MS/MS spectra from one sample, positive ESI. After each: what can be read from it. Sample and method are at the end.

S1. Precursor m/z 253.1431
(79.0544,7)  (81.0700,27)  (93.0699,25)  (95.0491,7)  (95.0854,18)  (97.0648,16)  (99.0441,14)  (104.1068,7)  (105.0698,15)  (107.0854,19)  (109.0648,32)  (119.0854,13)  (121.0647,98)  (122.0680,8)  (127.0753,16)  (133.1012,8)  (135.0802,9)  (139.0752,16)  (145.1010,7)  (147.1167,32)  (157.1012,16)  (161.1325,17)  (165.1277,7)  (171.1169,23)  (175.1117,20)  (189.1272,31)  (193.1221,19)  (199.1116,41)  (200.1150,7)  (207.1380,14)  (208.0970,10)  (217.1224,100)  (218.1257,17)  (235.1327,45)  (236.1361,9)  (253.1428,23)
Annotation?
Composition C14H21O4+; not identified further. It comes off at 163 s.

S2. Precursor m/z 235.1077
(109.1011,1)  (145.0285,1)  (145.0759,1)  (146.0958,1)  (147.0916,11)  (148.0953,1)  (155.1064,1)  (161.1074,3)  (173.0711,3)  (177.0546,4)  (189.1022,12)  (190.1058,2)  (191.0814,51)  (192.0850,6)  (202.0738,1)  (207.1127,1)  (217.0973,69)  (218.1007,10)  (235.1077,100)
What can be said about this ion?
Assigned ions: 217.0973 C12H13N2O2+, 191.0814 C10H11N2O2+, 189.1022 C11H13N2O+. Composition C12H15N2O3+; not identified further. It comes off at 144 s.

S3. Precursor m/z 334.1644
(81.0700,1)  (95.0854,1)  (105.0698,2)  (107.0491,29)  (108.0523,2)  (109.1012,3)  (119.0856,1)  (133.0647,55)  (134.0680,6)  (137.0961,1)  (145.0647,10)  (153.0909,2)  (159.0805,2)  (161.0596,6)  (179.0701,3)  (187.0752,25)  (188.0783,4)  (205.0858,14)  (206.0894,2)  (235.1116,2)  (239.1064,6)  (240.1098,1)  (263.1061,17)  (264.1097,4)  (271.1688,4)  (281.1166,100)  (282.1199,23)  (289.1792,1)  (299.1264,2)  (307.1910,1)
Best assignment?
Likely formula C18H20O5 ([M+NH4]+, ion C18H24NO5+). It comes off at 165 s.

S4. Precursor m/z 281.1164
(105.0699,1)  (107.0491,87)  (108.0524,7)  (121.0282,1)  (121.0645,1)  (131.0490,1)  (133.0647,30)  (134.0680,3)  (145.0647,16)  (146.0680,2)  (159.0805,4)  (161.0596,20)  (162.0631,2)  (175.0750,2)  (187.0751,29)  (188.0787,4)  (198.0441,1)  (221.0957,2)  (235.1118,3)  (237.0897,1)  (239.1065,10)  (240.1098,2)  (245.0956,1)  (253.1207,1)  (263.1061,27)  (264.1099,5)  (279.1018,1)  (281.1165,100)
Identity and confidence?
Composition C18H17O3+; not identified further. It comes off at 165 s.

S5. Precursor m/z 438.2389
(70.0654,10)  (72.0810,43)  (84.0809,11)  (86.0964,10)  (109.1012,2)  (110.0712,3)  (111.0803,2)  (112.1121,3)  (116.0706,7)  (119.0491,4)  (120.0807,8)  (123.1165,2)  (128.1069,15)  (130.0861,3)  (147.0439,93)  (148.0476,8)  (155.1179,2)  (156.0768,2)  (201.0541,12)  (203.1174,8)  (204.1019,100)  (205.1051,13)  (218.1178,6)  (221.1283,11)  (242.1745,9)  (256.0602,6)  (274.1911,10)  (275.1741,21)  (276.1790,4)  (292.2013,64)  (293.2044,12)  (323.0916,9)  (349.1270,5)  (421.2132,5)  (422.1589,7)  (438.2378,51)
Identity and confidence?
Level 3: C25H31N3O4 | [M+H]+ | Dicoumaroyl Spermidine or isomer | O=C(C=Cc1ccc(O)cc1)NCCCCNCCCNC(=O)C=Cc1ccc(O)cc1. It comes off at 150 s.

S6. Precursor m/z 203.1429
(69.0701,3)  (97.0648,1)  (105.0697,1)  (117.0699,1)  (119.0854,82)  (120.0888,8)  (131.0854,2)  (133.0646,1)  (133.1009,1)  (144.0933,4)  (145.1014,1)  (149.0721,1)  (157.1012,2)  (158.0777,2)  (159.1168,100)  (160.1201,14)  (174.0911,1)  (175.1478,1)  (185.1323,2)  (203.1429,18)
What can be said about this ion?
Composition C14H19O+; not identified further. It comes off at 148 s.

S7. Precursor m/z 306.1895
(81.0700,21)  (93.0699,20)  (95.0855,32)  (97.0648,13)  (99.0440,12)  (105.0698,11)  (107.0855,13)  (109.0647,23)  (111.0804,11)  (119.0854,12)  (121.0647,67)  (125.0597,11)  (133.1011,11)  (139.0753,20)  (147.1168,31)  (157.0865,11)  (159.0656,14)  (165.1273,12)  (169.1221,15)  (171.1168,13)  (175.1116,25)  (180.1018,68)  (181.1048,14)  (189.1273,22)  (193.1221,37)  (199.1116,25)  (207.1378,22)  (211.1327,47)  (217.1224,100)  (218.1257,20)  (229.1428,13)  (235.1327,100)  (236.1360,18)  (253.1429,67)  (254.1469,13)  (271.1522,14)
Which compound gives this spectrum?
Likely formula C14H24O6 ([M+NH4]+, ion C14H28NO6+). It comes off at 164 s.
Possible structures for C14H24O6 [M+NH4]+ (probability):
  3,10-dihydroxy-4,9-dimethyldodec-6-enedioic acid, CC(CC=CCC(C)C(O)CC(=O)O)C(O)CC(=O)O: 29%
  other: 71%

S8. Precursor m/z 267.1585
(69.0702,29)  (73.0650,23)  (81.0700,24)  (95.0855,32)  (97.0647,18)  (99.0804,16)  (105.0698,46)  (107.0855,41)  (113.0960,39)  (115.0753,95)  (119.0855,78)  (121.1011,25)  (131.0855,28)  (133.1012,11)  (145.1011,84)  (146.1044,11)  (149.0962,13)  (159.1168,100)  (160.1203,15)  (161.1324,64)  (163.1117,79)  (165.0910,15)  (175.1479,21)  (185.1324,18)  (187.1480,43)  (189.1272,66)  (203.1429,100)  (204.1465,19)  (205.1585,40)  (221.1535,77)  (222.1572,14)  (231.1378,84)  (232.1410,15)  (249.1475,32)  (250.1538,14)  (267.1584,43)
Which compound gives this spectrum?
Peaks explained: 203.1429 C14H19O+, 159.1168 C12H15+, 115.0753 C6H11O2+. Composition C15H23O4+; not identified further. It comes off at 150 s.

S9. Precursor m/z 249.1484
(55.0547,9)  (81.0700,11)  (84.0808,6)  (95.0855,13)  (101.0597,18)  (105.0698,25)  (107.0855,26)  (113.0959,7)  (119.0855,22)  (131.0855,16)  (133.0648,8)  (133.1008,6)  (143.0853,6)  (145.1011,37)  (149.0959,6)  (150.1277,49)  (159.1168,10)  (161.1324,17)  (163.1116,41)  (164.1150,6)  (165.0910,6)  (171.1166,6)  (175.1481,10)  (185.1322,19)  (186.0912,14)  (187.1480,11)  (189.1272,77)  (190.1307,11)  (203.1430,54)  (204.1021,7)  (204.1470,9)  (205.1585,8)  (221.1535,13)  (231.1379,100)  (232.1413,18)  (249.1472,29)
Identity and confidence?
Composition C15H21O3+; not identified further. It comes off at 150 s.

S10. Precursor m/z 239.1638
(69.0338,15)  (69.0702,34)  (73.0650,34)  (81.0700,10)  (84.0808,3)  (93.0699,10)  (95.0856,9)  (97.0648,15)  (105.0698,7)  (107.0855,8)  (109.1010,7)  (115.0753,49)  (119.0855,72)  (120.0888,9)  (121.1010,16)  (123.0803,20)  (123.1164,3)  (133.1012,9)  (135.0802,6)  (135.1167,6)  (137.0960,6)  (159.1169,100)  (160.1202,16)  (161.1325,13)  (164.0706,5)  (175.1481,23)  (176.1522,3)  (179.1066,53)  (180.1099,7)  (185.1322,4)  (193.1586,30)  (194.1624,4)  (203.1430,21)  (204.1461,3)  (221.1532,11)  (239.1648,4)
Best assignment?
Composition C14H23O3+; not identified further. It comes off at 148 s.

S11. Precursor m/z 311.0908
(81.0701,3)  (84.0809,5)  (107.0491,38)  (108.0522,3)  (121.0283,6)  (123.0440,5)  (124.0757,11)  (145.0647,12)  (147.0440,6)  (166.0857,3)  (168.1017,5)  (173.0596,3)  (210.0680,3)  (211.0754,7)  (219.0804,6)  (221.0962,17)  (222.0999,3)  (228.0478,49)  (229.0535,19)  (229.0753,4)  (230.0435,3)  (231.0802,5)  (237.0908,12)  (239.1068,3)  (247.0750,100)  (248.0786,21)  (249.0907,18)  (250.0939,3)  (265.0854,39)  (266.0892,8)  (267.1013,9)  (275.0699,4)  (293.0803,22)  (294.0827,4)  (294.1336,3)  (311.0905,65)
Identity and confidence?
Composition C18H15O5+; not identified further. It comes off at 161 s.

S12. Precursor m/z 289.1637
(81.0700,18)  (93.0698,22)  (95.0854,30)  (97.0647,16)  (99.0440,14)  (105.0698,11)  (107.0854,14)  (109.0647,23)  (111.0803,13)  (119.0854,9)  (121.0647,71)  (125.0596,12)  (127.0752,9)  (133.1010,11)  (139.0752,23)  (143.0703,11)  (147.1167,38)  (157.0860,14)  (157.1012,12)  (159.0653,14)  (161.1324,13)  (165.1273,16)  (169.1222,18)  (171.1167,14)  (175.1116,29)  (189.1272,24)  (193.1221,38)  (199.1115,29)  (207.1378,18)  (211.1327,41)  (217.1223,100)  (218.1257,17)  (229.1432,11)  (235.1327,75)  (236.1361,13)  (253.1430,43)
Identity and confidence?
Likely formula C14H24O6 ([M+H]+, ion C14H25O6+). It comes off at 164 s.
Possible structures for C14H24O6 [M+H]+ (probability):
  3,10-dihydroxy-4,9-dimethyldodec-6-enedioic acid, CC(CC=CCC(C)C(O)CC(=O)O)C(O)CC(=O)O: 30%
  other: 70%

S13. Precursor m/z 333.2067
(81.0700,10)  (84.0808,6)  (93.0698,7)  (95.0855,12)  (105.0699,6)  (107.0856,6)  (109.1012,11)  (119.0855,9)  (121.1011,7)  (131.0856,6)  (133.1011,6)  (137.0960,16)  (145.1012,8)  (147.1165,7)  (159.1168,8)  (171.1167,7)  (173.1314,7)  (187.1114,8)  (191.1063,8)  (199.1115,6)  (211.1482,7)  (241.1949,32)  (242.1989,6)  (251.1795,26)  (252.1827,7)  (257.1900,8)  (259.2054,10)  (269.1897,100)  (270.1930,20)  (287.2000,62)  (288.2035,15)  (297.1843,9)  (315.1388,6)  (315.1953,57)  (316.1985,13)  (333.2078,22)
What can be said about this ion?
Fragments: 287.2000 C19H27O2+, 269.1897 C19H25O+. Composition C20H29O4+; not identified further. It comes off at 162 s.

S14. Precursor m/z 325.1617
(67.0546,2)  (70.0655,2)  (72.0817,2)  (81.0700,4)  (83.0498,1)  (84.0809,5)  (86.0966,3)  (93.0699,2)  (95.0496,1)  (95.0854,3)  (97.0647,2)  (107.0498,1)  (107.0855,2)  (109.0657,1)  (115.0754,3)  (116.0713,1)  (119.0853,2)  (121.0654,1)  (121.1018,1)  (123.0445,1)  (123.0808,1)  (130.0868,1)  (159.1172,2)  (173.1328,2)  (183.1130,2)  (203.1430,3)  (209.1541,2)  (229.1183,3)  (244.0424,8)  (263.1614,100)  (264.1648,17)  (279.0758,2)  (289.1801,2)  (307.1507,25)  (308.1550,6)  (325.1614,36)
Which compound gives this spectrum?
Likely formula C15H26O6 ([M+Na]+, ion C15H26NaO6+). It comes off at 149 s.

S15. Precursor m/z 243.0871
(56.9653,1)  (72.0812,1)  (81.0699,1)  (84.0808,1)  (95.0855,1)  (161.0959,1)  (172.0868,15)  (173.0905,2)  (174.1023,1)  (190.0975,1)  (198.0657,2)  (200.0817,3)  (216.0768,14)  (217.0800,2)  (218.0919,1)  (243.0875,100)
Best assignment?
Level 2: lumichrome | C12H10N4O2 | [M+H]+ | Cc1cc2nc3nc(O)nc(O)c3nc2cc1C No standard was run, so an isomer is possible. Belongs to Organoheterocyclic compounds > Pteridines and derivatives. It comes off at 163 s.

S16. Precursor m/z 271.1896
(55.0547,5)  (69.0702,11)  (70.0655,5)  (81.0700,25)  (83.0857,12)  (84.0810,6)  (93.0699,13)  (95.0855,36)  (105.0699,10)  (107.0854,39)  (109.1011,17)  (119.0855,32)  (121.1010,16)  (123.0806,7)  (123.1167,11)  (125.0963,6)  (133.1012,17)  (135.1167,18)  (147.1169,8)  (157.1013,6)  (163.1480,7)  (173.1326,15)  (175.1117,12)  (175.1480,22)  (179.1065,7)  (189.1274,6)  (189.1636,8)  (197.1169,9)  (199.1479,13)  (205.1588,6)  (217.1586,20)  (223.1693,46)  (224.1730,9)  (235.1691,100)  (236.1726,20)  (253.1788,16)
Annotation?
Assigned ions: 235.1691 C15H23O2+, 223.1693 C14H23O2+, 107.0854 C8H11+. Likely formula C15H26O4 ([M+H]+, ion C15H27O4+). It comes off at 153 s.
Possible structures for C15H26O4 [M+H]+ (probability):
  CC1CCC2C(C)(C)CC(C)(CO)C2(O)C1C(=O)O: 5%
  CC1(CO)C(O)CCC2(C)C1CCCC21OCCO1: 5%
  other: 90%

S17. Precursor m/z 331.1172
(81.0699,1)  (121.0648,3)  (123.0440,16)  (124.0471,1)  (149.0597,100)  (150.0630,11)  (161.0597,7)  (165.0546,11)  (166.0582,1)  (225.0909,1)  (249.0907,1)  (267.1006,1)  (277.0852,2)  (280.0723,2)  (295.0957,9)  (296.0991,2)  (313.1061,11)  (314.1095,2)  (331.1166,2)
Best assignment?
Likely formula C18H18O6 ([M+H]+, ion C18H19O6+). It comes off at 149 s.
Possible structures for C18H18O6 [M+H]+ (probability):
  3,4-bis[(3,4-dihydroxyphenyl)methyl]oxolan-2-one, O=C1OCC(Cc2ccc(O)c(O)c2)C1Cc1ccc(O)c(O)c1: 13%
  O=C1OCC(Cc2cc(O)cc(O)c2)C1Cc1cc(O)cc(O)c1 (in silico): 6%
  other: 81%

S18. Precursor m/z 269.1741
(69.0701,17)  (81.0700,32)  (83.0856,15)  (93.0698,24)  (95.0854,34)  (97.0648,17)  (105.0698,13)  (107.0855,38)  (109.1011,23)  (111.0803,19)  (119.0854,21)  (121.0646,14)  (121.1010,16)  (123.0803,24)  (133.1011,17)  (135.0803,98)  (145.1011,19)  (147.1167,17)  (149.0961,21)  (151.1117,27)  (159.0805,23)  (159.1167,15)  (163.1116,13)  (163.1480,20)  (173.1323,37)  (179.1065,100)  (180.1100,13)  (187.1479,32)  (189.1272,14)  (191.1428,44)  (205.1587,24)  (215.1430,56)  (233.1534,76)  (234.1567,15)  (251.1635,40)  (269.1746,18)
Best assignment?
Fragments: 233.1534 C15H21O2+, 179.1065 C11H15O2+, 135.0803 C9H11O+. Likely formula C15H24O4 ([M+H]+, ion C15H25O4+). It comes off at 147 s.
Possible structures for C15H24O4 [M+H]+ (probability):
  Deoxydihydro-artemisinin, CC1CCC2C(C)C(O)OC3OC4(C)CCC1C32O4: 10%
  CC1CCC2C(C)COC3OC4(C)CCC1C32OO4: 3%
  other: 87%

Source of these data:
Species: Mus musculus
Acquired on: Q Exactive
Study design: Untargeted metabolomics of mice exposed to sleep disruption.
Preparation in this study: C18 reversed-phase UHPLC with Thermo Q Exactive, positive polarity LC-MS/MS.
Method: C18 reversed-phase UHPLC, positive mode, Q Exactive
Strain: C57BL/6N
Treatment: sleep disruption (group not specified)
Data set: ONR MouseStudy
